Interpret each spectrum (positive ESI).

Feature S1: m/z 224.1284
58.066[4%] "C3H8N+"
60.081[3%] "C3H10N+"
79.055[3%] "C6H7+"
93.070[10%] "C7H9+"
119.049[1%]
121.065[9%] "C8H9O+"
129.973[1%]
153.157[1%]
159.932[2%]
165.055[34%] "C9H9O3+ (C3H9N lost)"
182.903[2%]
224.128[100%] "precursor"
Interpretation: Ion formula C12H18NO3+; adduct and structure open. Estimated probability 1.00. Eluted at 16.3 min.

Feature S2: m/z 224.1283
55.954[1%]
58.066[5%] "C3H8N+"
60.081[2%] "C3H10N+"
79.055[4%] "C6H7+"
80.880[1%]
93.070[11%] "C7H9+"
119.050[1%]
121.065[12%] "C8H9O+"
165.055[34%] "C9H9O3+ (C3H9N lost)"
166.984[1%]
182.902[2%]
196.871[1%]
204.026[1%]
224.128[100%] "precursor"
Interpretation: Ion formula C12H18NO3+; adduct and structure open. Estimated probability 1.00. Eluted at 16.4 min.

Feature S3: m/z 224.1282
58.066[4%] "C3H8N+"
60.081[3%] "C3H10N+"
70.016[1%]
77.022[1%]
79.055[3%] "C6H7+"
87.994[1%]
93.070[13%] "C7H9+"
119.049[1%] "C8H7O+"
121.065[11%] "C8H9O+"
164.070[1%]
165.055[33%] "C9H9O3+ (C3H9N lost)"
178.862[1%]
182.903[1%]
224.128[100%] "precursor"
Interpretation: Ion formula C12H18NO3+; adduct and structure open. Estimated probability 1.00. Eluted at 16.4 min.

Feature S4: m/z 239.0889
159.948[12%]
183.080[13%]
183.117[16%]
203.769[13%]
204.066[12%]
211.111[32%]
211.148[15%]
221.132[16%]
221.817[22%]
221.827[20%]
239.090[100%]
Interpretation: No confident match or formula. Eluted at 16.5 min.

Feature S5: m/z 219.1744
121.101[2%] "C9H13+ (C6H10O lost)"
131.086[2%] "C10H11+ (C5H12O lost)"
135.117[2%] "C10H15+ (C5H8O lost)"
145.101[3%] "C11H13+ (C4H10O lost)"
159.044[1%]
159.080[2%]
159.117[3%] "C12H15+ (C3H8O lost)"
163.112[1%] "C11H15O+ (C4H8 lost)"
173.096[2%]
177.091[2%]
191.070[2%]
191.106[3%]
196.932[2%]
201.054[1%]
201.091[2%]
203.143[11%] "C14H19O+ (CH4 lost)"
213.954[1%]
219.174[100%] "precursor"
Interpretation: Ion formula C15H23O+; adduct and structure open. Estimated probability 0.99. Eluted at 16.5 min.
Structure candidates for C15H22O [M+H]+, most likely first: Buddledin C, C=C1CCC=C(C)C(=O)CC2C1CC2(C)C (0.11); C=C1CCC23CC1C(C)(C)C2CC(=O)C3C (0.05); other (0.84)

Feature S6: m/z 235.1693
57.071[6%] "C4H9+"
65.993[2%]
93.070[2%] "C7H9+"
133.101[3%] "C10H13+"
147.081[2%] "C10H11O+ (C5H12O lost)"
161.096[2%] "C11H13O+ (C4H10O lost)"
175.075[4%]
175.112[4%] "C12H15O+ (C3H8O lost)"
176.143[7%]
179.107[16%] "C11H15O2+ (C4H8 lost)"
188.924[2%]
189.091[2%]
189.127[2%] "C13H17O+ (C2H6O lost)"
193.930[4%]
207.102[3%]
211.940[8%]
217.122[2%]
235.169[100%] "precursor"
Interpretation: Ion formula C15H23O2+; adduct and structure open. Estimated probability 0.95. Eluted at 16.5 min.

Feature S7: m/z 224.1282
58.066[5%] "C3H8N+"
60.082[4%] "C3H10N+"
79.055[4%] "C6H7+"
93.070[12%] "C7H9+"
119.049[1%] "C8H7O+"
121.065[11%] "C8H9O+"
164.071[1%]
165.055[35%] "C9H9O3+ (C3H9N lost)"
183.926[1%]
192.066[1%]
224.128[100%] "precursor"
Interpretation: Ion formula C12H18NO3+; adduct and structure open. Estimated probability 1.00. Eluted at 16.5 min.

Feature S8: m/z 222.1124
58.066[10%] "C3H8N+"
83.948[2%]
91.055[2%] "C7H7+"
119.049[14%] "C8H7O+"
129.047[2%]
135.044[2%] "C8H7O2+ (C4H9NO lost)"
157.934[2%]
163.039[10%] "C9H7O3+ (C3H9N lost)"
165.807[2%]
174.985[2%]
175.985[3%]
178.123[30%] "C11H16NO+ (CO2 lost)"
198.001[2%]
198.933[2%]
216.902[2%]
216.944[3%]
222.112[100%] "precursor"
Interpretation: Ion formula C12H16NO3+; adduct and structure open. Estimated probability 1.00. Eluted at 16.6 min.
Structure candidates for C12H16NO3 [M]+, most likely first: C[N+](C)(C)CC(=O)c1ccc(C(=O)O)cc1 (in silico) (0.09); C[N+](C)(C)C(C(=O)O)C(=O)c1ccccc1 (in silico) (0.07); other (0.84)

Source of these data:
Listed for the study as a whole: Synechococcus, environmental samples
Mass spectrometer: Orbitrap QExactive HF
Preparation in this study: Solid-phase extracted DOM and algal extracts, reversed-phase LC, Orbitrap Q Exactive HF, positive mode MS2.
Material: mixture of algal extract and marine DOM
Study: DOM Interlab-LCMS 2021 - lab15
Keywords: DOM, Interlab Study
